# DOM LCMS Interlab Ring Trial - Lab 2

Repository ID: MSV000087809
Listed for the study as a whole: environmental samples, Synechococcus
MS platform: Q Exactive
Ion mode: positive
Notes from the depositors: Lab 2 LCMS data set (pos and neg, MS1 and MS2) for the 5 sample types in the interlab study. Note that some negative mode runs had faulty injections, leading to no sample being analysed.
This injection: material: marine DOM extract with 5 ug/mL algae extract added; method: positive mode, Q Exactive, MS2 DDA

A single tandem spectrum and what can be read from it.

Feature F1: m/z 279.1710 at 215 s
72.0808 999 C4H10N+
86.0967 41 C5H12N+
117.0548 42 C5H9O3+
120.0810 418 C8H10N+
149.0235 37
151.0754 43 C9H11O2+
169.0862 45 C9H13O3+
219.1374 116 C14H19O2+
229.1196 30
247.1081 42
247.1344 144
261.1224 75
Annotation: Ion C15H23N2O3+, likely [M+H]+ of C15H22N2O3; structure open. Class: Carboxylic acids and derivatives. Confidence 0.95.
